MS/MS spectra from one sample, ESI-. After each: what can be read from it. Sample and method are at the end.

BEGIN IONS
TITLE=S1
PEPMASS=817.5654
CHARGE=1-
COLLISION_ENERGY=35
112.9849 999 C2H2NaO4-
689.5578 554
281.2476 102
225.2745 102
274.2299 88
647.3443 85
132.9882 76 C2HN2O5-
174.1572 70
117.1581 60
115.9244 56
105.9537 54
102.8995 51
87.0110 39
END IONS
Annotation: Ion formula C41H83N2NaO10P-; adduct and structure open. Another ion of the same compound would help confirm this. Elutes at 6.9 min.

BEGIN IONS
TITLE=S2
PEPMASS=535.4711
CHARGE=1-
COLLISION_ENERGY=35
253.2161 999 C16H29O2-
535.4712 758 C34H63O4- (precursor)
281.2473 380 C18H33O2-
299.2579 190 C18H35O3-
89.0240 52 C3H5O3-
271.2262 45 C16H31O3-
525.2446 16
104.9208 16
150.1774 15
512.5070 14
298.1270 14
END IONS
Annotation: Ion formula C34H63O4-; adduct and structure open. Class: Fatty Acyls. Elutes at 6.8 min.

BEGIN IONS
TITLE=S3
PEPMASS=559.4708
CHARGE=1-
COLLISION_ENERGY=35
281.2472 999 C18H33O2-
112.9849 423
277.2159 341 C18H29O2-
559.4720 108 C36H63O4- (precursor)
295.2263 58 C18H31O3-
279.2316 29
77.9325 23
230.0224 19
443.1374 18
181.8149 18
159.0531 16
225.1364 15
END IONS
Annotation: Ion formula C36H63O4-; adduct and structure open. Class: Fatty Acyls. Elutes at 7.0 min.

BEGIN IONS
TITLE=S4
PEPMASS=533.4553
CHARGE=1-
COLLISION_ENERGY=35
255.2314 999 C16H31O2-
277.2157 241 C18H29O2-
533.4544 200 C34H61O4- (precursor)
295.2266 158 C18H31O3-
469.2118 69
281.2474 66 C18H33O2-
100.1265 56
88.9918 54
368.9784 53
END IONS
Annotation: Ion formula C34H61O4-; adduct and structure open. Class: Fatty Acyls. Elutes at 6.7 min.

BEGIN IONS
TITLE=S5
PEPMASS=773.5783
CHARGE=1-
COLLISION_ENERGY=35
713.5571 999 C40H78N2O6P- (loss of C2H4O2)
595.3836 200
727.4783 128
168.0419 128 C4H11NO4P-
463.2855 117 C23H44O7P-
462.2841 82
115.9200 54
594.3796 48
367.3540 36
617.3954 34
740.8397 32
689.7401 31
281.2469 30
158.9743 29
252.9491 27
273.0699 25
182.2330 25
100.9330 23
142.9839 23
127.9084 20
112.1493 18
94.0176 16
END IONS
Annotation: [M+HCOO]- of SM 36:2;O2, C41H81N2O6P (rule-based lipid annotation). Elutes at 6.7 min.

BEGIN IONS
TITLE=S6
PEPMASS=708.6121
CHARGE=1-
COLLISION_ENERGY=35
662.6117 999 C42H80NO4- (loss of CH2O2)
388.3586 100 C26H46NO-
614.5891 85 C41H76NO2- (loss of C2H6O4)
406.3704 83 C26H48NO2-
644.5996 62 C42H78NO3- (loss of CH2O2 + H2O)
630.5864 49 C41H76NO3- (loss of C2H6O3)
553.9518 40
153.8351 38
421.0270 37
217.1846 36
141.8895 36
135.8242 36
281.2500 36
217.8962 34
402.2092 34
309.2699 34
463.9411 33
263.2816 33
168.0412 32
END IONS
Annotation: Likely formula C42H81NO4 ([M+HCOO]-, ion C43H82NO6-). Class: Sphingolipids. Elutes at 6.8 min.

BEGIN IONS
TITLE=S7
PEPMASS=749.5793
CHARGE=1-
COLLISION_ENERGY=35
689.5569 999 C38H78N2O6P- (loss of C2H4O2)
168.0419 178 C4H11NO4P-
461.8926 19
314.7577 19
524.4092 19
347.0838 19
474.8385 18
395.8510 18
229.9623 17
218.8765 17
166.8722 15
173.8935 14
164.9307 14
122.0989 12
125.0030 12
112.9850 12
104.8606 11
108.8468 11
96.8920 11
103.0822 11
END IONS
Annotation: SM 34:0;O2, C39H81N2O6P, [M+HCOO]-; sphingomyelin by its class-specific fragments. Elutes at 6.8 min.

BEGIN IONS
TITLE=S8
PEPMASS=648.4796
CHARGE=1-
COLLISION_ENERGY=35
112.9850 999 C2H2NaO4-
612.3929 90
480.2967 82 C24H43NNaO7-
535.8610 46
275.7493 45
421.7454 41
173.9780 39
300.8992 39
165.8054 39
88.9179 38
82.9199 36
119.1333 36
END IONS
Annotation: Ion formula C36H67NNaO7-; adduct and structure open. Another ion of the same compound would help confirm this. Elutes at 6.9 min.

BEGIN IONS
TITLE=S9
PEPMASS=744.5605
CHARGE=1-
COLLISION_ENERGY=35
698.5569 999 C40H76NO8- (loss of CH2O2)
536.5024 247 C34H66NO3-
281.2473 200 C18H33O2-
559.4697 80
277.2169 51 C18H29O2-
280.2621 50 C18H34NO-
631.0980 46
694.3309 46
274.0959 42
225.2541 41
274.0073 38
335.0663 37
152.9860 34
142.8322 31
136.0152 30
100.8922 25
90.0968 19
END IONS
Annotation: Ion formula C41H78NO10-; adduct and structure open. Class: Sphingolipids. Elutes at 6.9 min.

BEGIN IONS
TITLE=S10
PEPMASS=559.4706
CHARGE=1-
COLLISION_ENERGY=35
281.2472 999 C18H33O2-
559.4709 288 C36H63O4- (precursor)
277.2159 282 C18H29O2-
295.2263 120 C18H31O3-
279.2316 116 C18H31O2-
112.9850 69
297.2418 10
END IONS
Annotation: Ion formula C36H63O4-; adduct and structure open. Class: Fatty Acyls. Elutes at 6.7 min.

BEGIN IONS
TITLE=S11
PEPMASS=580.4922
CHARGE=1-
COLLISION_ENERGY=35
534.4872 999 C34H64NO3- (loss of CH2O2)
280.2631 146 C18H34NO-
278.2475 77 C18H32NO-
235.2055 77 C16H27O-
237.2209 64 C16H29O-
504.4766 53 C33H62NO2- (loss of C2H4O3)
486.4658 43 C33H60NO- (loss of C2H6O4)
502.4609 41 C33H60NO2- (loss of C2H6O3)
296.2572 35
254.2474 33
261.2205 31
255.2311 21
253.2154 19
306.2771 15
263.2365 14
252.2308 13
207.9739 11
112.9948 11
214.8161 11
238.1705 11
578.4555 11
290.0672 11
END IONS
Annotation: Ion formula C35H66NO5-; adduct and structure open. Class: Fatty Acyls. Elutes at 6.9 min.

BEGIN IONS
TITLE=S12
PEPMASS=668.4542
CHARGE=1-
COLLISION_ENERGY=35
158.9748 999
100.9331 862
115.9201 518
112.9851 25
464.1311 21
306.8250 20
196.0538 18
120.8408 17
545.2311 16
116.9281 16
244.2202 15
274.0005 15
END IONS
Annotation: No annotation. Elutes at 6.8 min.

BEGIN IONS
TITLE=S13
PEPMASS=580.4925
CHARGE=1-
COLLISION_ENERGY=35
534.4874 999 C34H64NO3- (loss of CH2O2)
280.2630 115 C18H34NO-
278.2474 95 C18H32NO-
235.2054 61 C16H27O-
237.2207 56 C16H29O-
296.2579 39
504.4751 31
261.2220 31
263.2370 28
247.0851 25
127.9794 25
286.9436 25
343.4107 25
565.4637 25
215.1550 25
521.8029 24
438.4602 23
91.9658 23
195.2136 22
252.7878 22
133.1641 20
END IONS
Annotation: Ion formula C35H66NO5-; adduct and structure open. Class: Fatty Acyls. Elutes at 7.0 min.

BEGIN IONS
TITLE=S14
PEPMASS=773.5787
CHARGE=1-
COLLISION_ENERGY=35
713.5573 999 C40H78N2O6P- (loss of C2H4O2)
168.0420 155 C4H11NO4P-
595.3832 77
727.4821 70
463.2868 56
158.9742 50
462.2845 40
594.3810 33
115.9202 26
726.4196 18
425.0250 18
706.9493 17
550.9691 17
391.1734 16
218.9180 16
355.1831 16
337.7457 16
213.8283 16
100.9328 15
142.0611 14
174.1031 14
118.1308 13
END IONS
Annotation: sphingomyelin; SM 36:2;O2; C41H81N2O6P; [M+HCOO]-. Elutes at 6.7 min.

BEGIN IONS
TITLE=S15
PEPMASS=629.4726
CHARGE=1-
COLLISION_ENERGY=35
629.4750 999 C37H66NaO6- (precursor)
279.2316 583
281.2469 210
561.4866 162
349.1528 122
583.2972 121
626.3372 116
390.9204 108
135.9315 102
299.2587 99 C18H35O3-
END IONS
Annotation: Ion formula C37H66NaO6-; adduct and structure open. Another ion of the same compound would help confirm this. Elutes at 7.0 min.

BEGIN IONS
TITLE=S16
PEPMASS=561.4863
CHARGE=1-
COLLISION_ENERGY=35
279.2315 999 C18H31O2-
561.4862 715 C36H65O4- (precursor)
281.2471 237 C18H33O2-
299.2576 198 C18H35O3-
297.2418 12
END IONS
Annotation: Ion formula C36H65O4-; adduct and structure open. Class: Fatty Acyls. Elutes at 7.0 min.

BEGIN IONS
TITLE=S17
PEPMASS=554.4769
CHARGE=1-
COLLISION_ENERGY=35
508.4715 999 C32H62NO3- (loss of CH2O2)
252.2319 147 C16H30NO-
280.2631 132 C18H34NO-
237.2209 86 C16H29O-
478.4613 59 C31H60NO2- (loss of C2H4O3)
209.1898 57 C14H25O-
476.4449 50 C31H58NO2- (loss of C2H6O3)
460.4501 38
254.2476 37
263.2370 32
235.2055 27
226.2163 24
268.2266 18
296.2580 17
227.2001 17
255.2319 15
192.8273 14
239.2970 13
171.9322 12
END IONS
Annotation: Ion formula C33H64NO5-; adduct and structure open. Class: Sphingolipids. Elutes at 6.8 min.

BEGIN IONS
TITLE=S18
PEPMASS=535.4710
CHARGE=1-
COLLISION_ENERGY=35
253.2161 999 C16H29O2-
535.4711 748 C34H63O4- (precursor)
281.2473 491 C18H33O2-
299.2577 174 C18H35O3-
89.0240 80 C3H5O3-
271.2263 31
411.7725 21
215.8847 18
81.0073 18
END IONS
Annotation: Ion formula C34H63O4-; adduct and structure open. Class: Fatty Acyls. Elutes at 7.0 min.

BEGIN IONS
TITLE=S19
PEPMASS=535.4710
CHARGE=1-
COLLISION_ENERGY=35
253.2160 999 C16H29O2-
535.4710 987 C34H63O4- (precursor)
281.2473 411 C18H33O2-
299.2577 179 C18H35O3-
271.2270 38
89.0239 18
END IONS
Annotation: Ion formula C34H63O4-; adduct and structure open. Class: Fatty Acyls. Elutes at 6.9 min.

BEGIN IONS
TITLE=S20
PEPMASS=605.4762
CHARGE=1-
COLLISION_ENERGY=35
281.2472 999 C18H33O2-
559.4705 475 C36H63O4- (loss of CH2O2)
277.2159 263 C18H29O2-
295.2264 128 C18H31O3-
279.2315 105 C18H31O2-
100.9332 24
158.9746 22
115.9201 10
END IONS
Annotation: Ion formula C37H65O6-; adduct and structure open. Class: Fatty Acyls. Elutes at 6.7 min.

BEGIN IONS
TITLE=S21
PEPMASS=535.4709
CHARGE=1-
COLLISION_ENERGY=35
253.2160 999 C16H29O2-
535.4715 899 C34H63O4- (precursor)
281.2472 631 C18H33O2-
89.0238 177 C3H5O3-
299.2574 168 C18H35O3-
255.2316 80 C16H31O2-
371.1878 58
221.8924 57
223.8557 53
104.8845 51
242.2247 47
93.9534 44
100.8882 44
END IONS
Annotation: Ion formula C34H63O4-; adduct and structure open. Class: Fatty Acyls. Elutes at 7.0 min.

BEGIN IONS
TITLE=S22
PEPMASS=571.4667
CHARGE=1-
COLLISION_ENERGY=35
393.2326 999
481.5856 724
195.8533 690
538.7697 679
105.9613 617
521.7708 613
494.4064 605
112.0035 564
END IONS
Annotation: Unassigned. Elutes at 6.8 min.

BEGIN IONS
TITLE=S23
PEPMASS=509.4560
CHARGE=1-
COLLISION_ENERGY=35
227.2006 999 C14H27O2-
509.4571 462 C32H61O4- (precursor)
281.2469 436 C18H33O2-
174.9551 341
304.9125 339
299.2580 255 C18H35O3-
104.8538 144
325.3388 112
403.2511 111
308.8682 107
84.0531 97
END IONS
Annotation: Ion formula C32H61O4-; adduct and structure open. Class: Fatty Acyls. Elutes at 6.8 min.

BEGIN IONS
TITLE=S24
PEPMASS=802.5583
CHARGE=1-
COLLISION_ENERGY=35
742.5380 999 C41H77NO8P- (loss of C2H4O2)
281.2466 514 C18H33O2-
601.8676 418
732.1371 360
459.7062 346
436.4232 342
227.9757 330
253.2169 324 C16H29O2-
605.1435 322
158.9752 237
122.8869 236
124.9301 235
92.9027 162
94.0439 154
END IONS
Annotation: Head-group and chain ions give phosphatidylcholine: PC 16:1_18:1, C42H80NO8P, [M+HCOO]-. Elutes at 6.7 min.

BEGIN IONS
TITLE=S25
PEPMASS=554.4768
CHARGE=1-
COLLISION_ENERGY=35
508.4714 999 C32H62NO3- (loss of CH2O2)
252.2317 146 C16H30NO-
280.2625 100 C18H34NO-
237.2214 70 C16H29O-
209.1897 67 C14H25O-
478.4605 64 C31H60NO2- (loss of C2H4O3)
263.2366 48 C18H31O-
226.2165 39
476.4434 35
367.3092 34
534.6070 33
262.9703 32
491.7315 32
492.2167 32
246.2805 31
111.9445 30
210.2023 29
222.2520 29
133.8674 26
END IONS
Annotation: Ion formula C33H64NO5-; adduct and structure open. Class: Sphingolipids. Elutes at 6.7 min.

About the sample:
Sample origin: Homo sapiens
Acquired on: Obitrap ID-X Tribrid
This injection: material: tibial bone; decomposition stage: Skeletonised; method: HILIC, negative ESI, metabolomics; time: 872 days post-mortem; clinical group: deceased body donor
Dataset: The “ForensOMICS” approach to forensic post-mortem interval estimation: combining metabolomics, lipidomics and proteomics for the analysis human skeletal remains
